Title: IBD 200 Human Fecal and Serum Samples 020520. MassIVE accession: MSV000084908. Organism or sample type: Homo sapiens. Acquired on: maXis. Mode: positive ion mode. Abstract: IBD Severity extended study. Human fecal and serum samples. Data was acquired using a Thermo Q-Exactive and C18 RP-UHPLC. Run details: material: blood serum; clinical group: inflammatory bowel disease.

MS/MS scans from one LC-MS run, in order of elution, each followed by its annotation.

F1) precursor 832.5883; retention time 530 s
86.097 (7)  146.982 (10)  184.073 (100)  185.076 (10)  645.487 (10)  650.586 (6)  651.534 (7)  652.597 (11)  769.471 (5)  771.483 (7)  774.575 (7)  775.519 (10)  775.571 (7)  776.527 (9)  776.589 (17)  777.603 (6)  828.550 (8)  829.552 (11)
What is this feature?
Lipid PC 40:7 (C48H82NO8P, [M+H]+); chains and positions are not fixed. Estimated probability 0.93.
Fragment ions: 86.097 = C5H12N+; 645.487 = C36H70O7P+ (C12H13NO lost); 776.527 = C44H75NO8P+ (C4H8 lost)

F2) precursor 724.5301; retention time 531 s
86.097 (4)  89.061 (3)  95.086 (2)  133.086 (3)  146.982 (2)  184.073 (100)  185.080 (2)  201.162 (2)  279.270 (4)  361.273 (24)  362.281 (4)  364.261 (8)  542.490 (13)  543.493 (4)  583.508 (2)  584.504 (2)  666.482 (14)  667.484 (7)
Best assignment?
Ion formula C41H75NO7P+; adduct and structure open. Estimated probability 0.99.
Fragment ions: 86.097 = C5H12N+; 361.273 = C23H37O3+; 362.281 = C19H41NO3P+; 364.261 = C18H39NO4P+

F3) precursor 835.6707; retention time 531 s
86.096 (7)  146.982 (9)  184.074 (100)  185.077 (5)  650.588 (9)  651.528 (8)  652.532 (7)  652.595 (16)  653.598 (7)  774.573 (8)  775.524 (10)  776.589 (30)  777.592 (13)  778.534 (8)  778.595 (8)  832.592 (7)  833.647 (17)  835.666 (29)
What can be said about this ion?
Ion formula C47H93N2NaO6P+; adduct and structure open. Estimated probability 0.93.
Fragment ions: 86.096 = C5H12N+; 146.982 = C2H5NaO4P+; 835.666 = C47H93N2NaO6P+ precursor

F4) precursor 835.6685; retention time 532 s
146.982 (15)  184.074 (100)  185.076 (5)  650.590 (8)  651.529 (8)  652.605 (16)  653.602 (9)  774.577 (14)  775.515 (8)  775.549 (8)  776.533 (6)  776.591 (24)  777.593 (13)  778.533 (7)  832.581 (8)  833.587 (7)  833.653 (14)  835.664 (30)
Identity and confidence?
Ion formula C47H93N2NaO6P+; adduct and structure open. Class: Sphingolipids. Estimated probability 0.93.
Fragment ions: 146.982 = C2H5NaO4P+; 650.590 = C44H76NO2+ (C3H17NNaO4P lost); 777.593 = C43H83N2NaO6P+ (C4H10 lost); 835.664 = C47H93N2NaO6P+ precursor

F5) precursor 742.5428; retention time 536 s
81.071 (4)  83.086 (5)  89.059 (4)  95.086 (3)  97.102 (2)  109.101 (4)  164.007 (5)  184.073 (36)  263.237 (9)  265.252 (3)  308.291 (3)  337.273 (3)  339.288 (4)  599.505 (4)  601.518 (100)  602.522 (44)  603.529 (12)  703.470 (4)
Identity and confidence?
Ion formula C41H77NO8P+; adduct and structure open. Estimated probability 0.99.
Fragment ions: 83.086 = C6H11+; 263.237 = C18H31O+; 601.518 = C39H69O4+ (C2H8NO4P lost)

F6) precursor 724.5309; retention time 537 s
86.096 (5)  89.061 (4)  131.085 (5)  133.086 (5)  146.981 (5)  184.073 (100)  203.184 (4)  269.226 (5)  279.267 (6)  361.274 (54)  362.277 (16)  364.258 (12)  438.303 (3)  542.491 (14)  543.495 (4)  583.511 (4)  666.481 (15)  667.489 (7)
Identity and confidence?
Ion formula C41H75NO7P+; adduct and structure open. Estimated probability 0.99.
Fragment ions: 86.096 = C5H12N+; 131.085 = C10H11+; 361.274 = C23H37O3+

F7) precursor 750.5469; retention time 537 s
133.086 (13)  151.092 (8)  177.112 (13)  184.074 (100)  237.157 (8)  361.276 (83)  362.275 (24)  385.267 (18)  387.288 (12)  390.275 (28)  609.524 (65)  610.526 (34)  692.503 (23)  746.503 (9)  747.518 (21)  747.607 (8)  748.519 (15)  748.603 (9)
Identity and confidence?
Ion formula C43H77NO7P+; adduct and structure open. Estimated probability 0.98.
Fragment ions: 361.276 = C23H37O3+; 692.503 = C40H71NO6P+ (C3H6O lost)

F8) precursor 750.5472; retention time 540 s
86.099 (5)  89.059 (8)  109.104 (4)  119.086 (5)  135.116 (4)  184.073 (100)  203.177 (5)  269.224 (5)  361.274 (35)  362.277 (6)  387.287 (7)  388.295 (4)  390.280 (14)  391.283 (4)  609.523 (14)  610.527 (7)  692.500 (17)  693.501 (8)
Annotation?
Ion formula C43H77NO7P+; adduct and structure open. Estimated probability 0.99.
Fragment ions: 119.086 = C9H11+; 361.274 = C23H37O3+; 390.280 = C27H36NO+

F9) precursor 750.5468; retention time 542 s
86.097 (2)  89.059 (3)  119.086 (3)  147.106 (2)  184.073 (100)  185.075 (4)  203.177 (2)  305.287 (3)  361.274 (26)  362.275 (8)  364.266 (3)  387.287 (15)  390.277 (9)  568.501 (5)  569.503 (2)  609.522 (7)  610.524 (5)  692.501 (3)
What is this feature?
Ion formula C43H77NO7P+; adduct and structure open. Class: Glycerophospholipids. Estimated probability 0.96.
Fragment ions: 361.274 = C23H37O3+; 390.277 = C20H41NO4P+; 610.524 = C40H68NO3+ (C3H9O4P lost)

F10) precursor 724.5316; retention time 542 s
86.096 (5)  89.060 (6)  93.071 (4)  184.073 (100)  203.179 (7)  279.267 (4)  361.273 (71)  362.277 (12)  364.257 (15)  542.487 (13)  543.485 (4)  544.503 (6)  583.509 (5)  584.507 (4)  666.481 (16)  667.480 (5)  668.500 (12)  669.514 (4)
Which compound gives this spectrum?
Ion formula C41H75NO7P+; adduct and structure open. Estimated probability 0.99.
Fragment ions: 86.096 = C5H12N+; 361.273 = C23H37O3+; 583.509 = C39H67O3+ (C2H8NO4P lost)

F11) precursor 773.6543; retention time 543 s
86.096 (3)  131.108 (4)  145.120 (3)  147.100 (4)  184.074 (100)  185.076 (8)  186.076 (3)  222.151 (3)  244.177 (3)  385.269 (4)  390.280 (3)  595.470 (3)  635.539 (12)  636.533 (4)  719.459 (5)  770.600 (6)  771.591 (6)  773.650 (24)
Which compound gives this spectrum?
Fragments are those of a sphingomyelin. Mass fits SM 39:1;O2, C44H89N2O6P, as [M+H]+. Only the total of carbons and double bonds is known.
Fragment ions: 635.539 = C36H76O6P+ (C8H14N2 lost); 636.533 = C35H75NO6P+ (C9H15N lost); 773.650 = C44H90N2O6P+ precursor

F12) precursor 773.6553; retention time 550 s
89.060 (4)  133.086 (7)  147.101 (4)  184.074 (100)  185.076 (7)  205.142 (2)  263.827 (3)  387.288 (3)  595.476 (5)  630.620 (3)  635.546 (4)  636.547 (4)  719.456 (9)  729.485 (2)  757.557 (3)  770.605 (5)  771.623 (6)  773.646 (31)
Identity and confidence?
sphingomyelin; SM 39:1;O2; C44H89N2O6P; [M+H]+. Only the total of carbons and double bonds is known.
Fragment ions: 147.101 = C7H15O3+; 773.646 = C44H90N2O6P+ precursor

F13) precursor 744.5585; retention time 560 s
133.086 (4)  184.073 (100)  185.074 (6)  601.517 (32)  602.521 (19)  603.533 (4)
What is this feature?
Ion formula C41H79NO8P+; adduct and structure open. Class: Glycerophospholipids. Estimated probability 0.99.

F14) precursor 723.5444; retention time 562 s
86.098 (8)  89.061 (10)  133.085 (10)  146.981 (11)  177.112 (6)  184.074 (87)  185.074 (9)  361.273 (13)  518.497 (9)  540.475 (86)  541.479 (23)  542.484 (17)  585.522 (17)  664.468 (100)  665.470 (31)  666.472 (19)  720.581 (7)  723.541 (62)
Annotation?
C39H77N2NaO6P+; most likely C39H77N2O6P as [M+Na]+. No structure assigned. Estimated probability 0.94.
Fragment ions: 361.273 = C21H38NaO3+; 540.475 = C34H63NNaO2+ (C5H14NO4P lost); 664.468 = C36H68NNaO6P+ (C3H9N lost); 723.541 = C39H77N2NaO6P+ precursor

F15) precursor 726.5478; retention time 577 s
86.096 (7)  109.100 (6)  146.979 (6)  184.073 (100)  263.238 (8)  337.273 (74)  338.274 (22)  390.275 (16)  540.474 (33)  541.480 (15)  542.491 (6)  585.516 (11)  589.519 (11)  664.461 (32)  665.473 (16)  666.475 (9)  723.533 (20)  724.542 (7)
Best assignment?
Ion formula C41H77NO7P+; adduct and structure open. Estimated probability 0.98.
Fragment ions: 263.238 = C18H31O+; 337.273 = C21H37O3+; 589.519 = C38H69O4+ (C3H8NO3P lost)

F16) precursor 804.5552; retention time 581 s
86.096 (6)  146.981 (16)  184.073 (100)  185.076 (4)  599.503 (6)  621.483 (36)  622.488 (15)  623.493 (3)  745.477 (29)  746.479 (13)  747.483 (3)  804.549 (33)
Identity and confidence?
Ion formula C44H80NNaO8P+; adduct and structure open. Class: Glycerophospholipids. Estimated probability 0.98.
Fragment ions: 86.096 = C5H12N+; 146.981 = C2H5NaO4P+; 745.477 = C41H71NaO8P+ (C3H9N lost); 804.549 = C44H80NNaO8P+ precursor

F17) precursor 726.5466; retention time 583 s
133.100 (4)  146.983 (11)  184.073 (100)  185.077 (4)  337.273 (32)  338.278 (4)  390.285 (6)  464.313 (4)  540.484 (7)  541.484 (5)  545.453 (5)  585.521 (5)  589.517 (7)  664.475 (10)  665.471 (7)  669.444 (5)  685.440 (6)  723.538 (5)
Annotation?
Ion formula C41H77NO7P+; adduct and structure open. Estimated probability 0.98.

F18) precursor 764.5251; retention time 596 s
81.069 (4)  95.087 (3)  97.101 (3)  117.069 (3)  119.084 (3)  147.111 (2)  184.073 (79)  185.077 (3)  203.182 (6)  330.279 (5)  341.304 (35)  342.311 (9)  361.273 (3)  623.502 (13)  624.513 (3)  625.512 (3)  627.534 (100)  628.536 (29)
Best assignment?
Ion formula C43H75NO8P+; adduct and structure open. Estimated probability 0.98.
Fragment ions: 330.279 = C22H36NO+; 627.534 = C41H71O4+ (C2H4NO4P lost)

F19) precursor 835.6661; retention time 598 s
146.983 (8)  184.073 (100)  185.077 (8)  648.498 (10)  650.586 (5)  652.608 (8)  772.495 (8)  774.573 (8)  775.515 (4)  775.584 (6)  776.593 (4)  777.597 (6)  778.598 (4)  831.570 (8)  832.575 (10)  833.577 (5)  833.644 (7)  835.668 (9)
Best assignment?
Ion formula C47H93N2NaO6P+; adduct and structure open. Estimated probability 0.95.
Fragment ions: 146.983 = C2H5NaO4P+; 835.668 = C47H93N2NaO6P+ precursor

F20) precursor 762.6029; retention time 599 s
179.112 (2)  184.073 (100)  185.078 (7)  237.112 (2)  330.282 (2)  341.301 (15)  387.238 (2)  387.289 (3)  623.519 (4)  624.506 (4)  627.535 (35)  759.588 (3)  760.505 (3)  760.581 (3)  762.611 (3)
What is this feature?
[M+H]+ of PC 34:0, C42H84NO8P (rule-based lipid annotation). Only the total of carbons and double bonds is known.
Fragment ions: 627.535 = C41H71O4+ (CH14NO4P lost); 762.611 = C42H85NO8P+ precursor

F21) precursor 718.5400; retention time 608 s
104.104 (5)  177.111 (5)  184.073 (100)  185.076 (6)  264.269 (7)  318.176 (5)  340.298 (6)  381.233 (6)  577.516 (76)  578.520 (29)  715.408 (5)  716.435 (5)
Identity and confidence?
Ion formula C39H77NO8P+; adduct and structure open. Estimated probability 1.00.
Fragment ions: 264.269 = C18H34N+

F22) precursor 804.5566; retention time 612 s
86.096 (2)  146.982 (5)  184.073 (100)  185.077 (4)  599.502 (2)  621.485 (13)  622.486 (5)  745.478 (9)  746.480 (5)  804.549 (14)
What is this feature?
Lipid PC 38:7 (C46H78NO8P, [M+H]+); chains and positions are not fixed. Estimated probability 0.94.
Fragment ions: 621.485 = C34H70O7P+ (C12H9NO lost); 746.480 = C42H69NO8P+ (C4H10 lost); 804.549 = C46H79NO8P+ precursor

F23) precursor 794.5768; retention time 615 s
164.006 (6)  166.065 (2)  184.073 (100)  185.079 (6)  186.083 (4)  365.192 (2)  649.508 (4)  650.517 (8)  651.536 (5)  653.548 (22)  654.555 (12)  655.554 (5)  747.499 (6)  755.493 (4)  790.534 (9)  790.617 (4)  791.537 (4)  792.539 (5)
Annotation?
Ion formula C45H81NO8P+; adduct and structure open. Estimated probability 0.99.
Fragment ions: 650.517 = C42H68NO4+ (C3H13O4P lost)

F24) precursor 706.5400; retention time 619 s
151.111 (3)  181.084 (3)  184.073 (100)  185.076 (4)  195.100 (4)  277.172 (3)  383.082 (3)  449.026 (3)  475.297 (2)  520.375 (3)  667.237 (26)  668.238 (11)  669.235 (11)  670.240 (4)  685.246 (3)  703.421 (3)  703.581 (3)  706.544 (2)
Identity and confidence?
PC 30:0, C38H76NO8P, [M+H]+; phosphatidylcholine by its class-specific fragments.

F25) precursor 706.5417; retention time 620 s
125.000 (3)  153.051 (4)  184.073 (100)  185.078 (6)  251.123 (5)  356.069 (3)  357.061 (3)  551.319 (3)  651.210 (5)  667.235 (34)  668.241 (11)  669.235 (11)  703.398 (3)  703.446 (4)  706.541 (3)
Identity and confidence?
phosphatidylcholine; PC 30:0; C38H76NO8P; [M+H]+.

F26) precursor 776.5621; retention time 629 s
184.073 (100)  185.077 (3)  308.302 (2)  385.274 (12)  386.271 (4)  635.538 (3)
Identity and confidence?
Ion formula C45H79NO7P+; adduct and structure open. Estimated probability 0.98.

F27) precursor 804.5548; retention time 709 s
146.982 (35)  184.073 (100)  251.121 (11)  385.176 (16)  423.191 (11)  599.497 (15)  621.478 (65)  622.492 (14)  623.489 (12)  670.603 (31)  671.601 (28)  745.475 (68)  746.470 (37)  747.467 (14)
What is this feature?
Ion formula C44H80NNaO8P+; adduct and structure open. Class: Glycerophospholipids. Estimated probability 0.98.
Fragment ions: 146.982 = C2H5NaO4P+; 385.176 = C17H31NaO6P+; 423.191 = C20H33NaO6P+

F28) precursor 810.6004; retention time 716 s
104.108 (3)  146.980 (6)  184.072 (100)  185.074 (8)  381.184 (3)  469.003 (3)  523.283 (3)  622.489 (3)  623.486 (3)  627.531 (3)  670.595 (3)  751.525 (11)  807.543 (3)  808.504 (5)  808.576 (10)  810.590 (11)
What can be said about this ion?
Ion formula C44H86NNaO8P+; adduct and structure open. Estimated probability 0.95.
Fragment ions: 751.525 = C41H77NaO8P+ (C3H9N lost)

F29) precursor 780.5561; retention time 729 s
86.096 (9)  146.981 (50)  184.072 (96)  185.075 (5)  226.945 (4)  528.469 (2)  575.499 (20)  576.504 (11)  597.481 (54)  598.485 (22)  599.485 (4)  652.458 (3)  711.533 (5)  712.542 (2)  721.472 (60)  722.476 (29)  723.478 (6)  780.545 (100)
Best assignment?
Ion formula C42H80NNaO8P+; adduct and structure open. Estimated probability 0.98.
Fragment ions: 86.096 = C5H12N+; 780.545 = C42H80NNaO8P+ precursor
